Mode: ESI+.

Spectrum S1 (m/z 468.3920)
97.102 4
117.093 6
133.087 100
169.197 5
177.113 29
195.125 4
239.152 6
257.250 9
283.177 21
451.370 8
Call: C24H54NO7+; most likely C24H50O7 as [M+NH4]+. No structure assigned. Likely class: Organooxygen compounds. (p = 1.00). RT = 7.6 min.
Candidates for C24H50O7 [M+NH4]+, with the chance of each: 0.55 Hexaethylene glycol monododecyl ether, CCCCCCCCCCCCOCCOCCOCCOCCOCCOCCO; 0.45 none of these
Peak formulas, by exact mass: 283.177 = C12H27O7+; 257.250 = C16H33O2+; 169.197 = C12H25+; 117.093 = C6H13O2+; 97.102 = C7H13+

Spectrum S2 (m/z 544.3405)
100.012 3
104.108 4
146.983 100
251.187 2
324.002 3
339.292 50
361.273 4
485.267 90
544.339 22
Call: C26H52NNaO7P+; most likely C26H52NO7P as [M+Na]+. No structure assigned. Likely class: Glycerophospholipids. (p = 0.99). RT = 7.8 min.
Peak formulas, by exact mass: 544.339 = C26H52NNaO7P+ (precursor); 485.267 = C23H43NaO7P+; 339.292 = C21H39O3+; 146.983 = C2H5NaO4P+; 104.108 = C5H14NO+

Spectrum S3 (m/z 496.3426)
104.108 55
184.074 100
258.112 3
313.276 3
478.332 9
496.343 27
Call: Fragments are those of a lysophosphatidylcholine. Mass fits LPC 16:0, C24H50NO7P, as [M+H]+. RT = 7.8 min.
Peak formulas, by exact mass: 496.343 = C24H51NO7P+ (precursor); 478.332 = C24H49NO6P+; 184.074 = C5H15NO4P+; 104.108 = C5H14NO+

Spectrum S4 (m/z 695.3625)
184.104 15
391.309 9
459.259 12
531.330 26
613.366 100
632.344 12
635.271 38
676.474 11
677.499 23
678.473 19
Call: Not annotated. RT = 8.1 min

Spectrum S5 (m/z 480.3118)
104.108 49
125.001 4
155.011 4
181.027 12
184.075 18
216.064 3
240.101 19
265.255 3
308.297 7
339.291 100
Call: The ion is C23H47NO7P+. Likely class: Glycerophospholipids. (p = 1.00). RT = 8.2 min.
Peak formulas, by exact mass: 339.291 = C21H39O3+; 308.297 = C20H38NO+; 240.101 = C8H19NO5P+; 184.075 = C5H15NO4P+; 181.027 = C5H10O5P+; 155.011 = C3H8O5P+; 104.108 = C5H14NO+

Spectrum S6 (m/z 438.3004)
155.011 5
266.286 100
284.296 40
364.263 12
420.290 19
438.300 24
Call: LPE O-16:1, C21H44NO6P, [M+H]+ (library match). (ether lysophosphatidylethanolamine). RT = 8.6 min.
Peak formulas, by exact mass: 438.300 = C21H45NO6P+ (precursor); 420.290 = C21H43NO5P+; 284.296 = C18H38NO+; 266.286 = C18H36N+; 155.011 = C3H8O5P+

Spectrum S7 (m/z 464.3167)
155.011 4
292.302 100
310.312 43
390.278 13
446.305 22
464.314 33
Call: Lipid LPE O-18:2 (C23H46NO6P, [M+H]+); chains and positions are not fixed. (p = 0.95). RT = 8.7 min.
Peak formulas, by exact mass: 464.314 = C23H47NO6P+ (precursor); 446.305 = C23H45NO5P+; 390.278 = C20H41NO4P+; 310.312 = C20H40NO+; 292.302 = C20H38N+; 155.011 = C3H8O5P+

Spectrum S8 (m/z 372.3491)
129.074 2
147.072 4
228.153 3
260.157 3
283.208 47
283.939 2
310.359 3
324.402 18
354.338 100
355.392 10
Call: The ion is C22H46NO3+. (p = 0.93). RT = 9.1 min.
Peak formulas, by exact mass: 354.338 = C22H44NO2+

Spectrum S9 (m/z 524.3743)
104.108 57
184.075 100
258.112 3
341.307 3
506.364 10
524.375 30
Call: Lipid: LPC 18:0 (C26H54NO7P, [M+H]+). RT = 9.4 min.
Peak formulas, by exact mass: 524.375 = C26H55NO7P+ (precursor); 506.364 = C26H53NO6P+; 184.075 = C5H15NO4P+; 104.108 = C5H14NO+

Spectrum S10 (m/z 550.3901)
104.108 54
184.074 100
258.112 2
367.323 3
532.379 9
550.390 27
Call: lysophosphatidylcholine; LPC 20:1; C28H56NO7P; [M+H]+. RT = 9.5 min.
Peak formulas, by exact mass: 550.390 = C28H57NO7P+ (precursor); 532.379 = C28H55NO6P+; 184.074 = C5H15NO4P+; 104.108 = C5H14NO+

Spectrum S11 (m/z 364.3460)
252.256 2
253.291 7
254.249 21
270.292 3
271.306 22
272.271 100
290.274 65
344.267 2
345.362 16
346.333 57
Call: No confident match or formula. RT = 10.0 min

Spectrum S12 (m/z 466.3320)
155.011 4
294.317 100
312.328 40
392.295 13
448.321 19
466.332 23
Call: C23H49NO6P+; most likely C23H48NO6P as [M+H]+. No structure assigned. Likely class: Glycerophospholipids. (p = 0.98). RT = 10.4 min.
Peak formulas, by exact mass: 466.332 = C23H49NO6P+ (precursor); 448.321 = C23H47NO5P+; 392.295 = C20H43NO4P+; 312.328 = C20H42NO+; 294.317 = C20H40N+

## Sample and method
Organism: Homo sapiens
Mass spectrometer: LTQ Orbitrap Velos
Strain: HEK293T
Material: cells
Time: 48 h
Treatment: viral protein S plasmid
Dataset: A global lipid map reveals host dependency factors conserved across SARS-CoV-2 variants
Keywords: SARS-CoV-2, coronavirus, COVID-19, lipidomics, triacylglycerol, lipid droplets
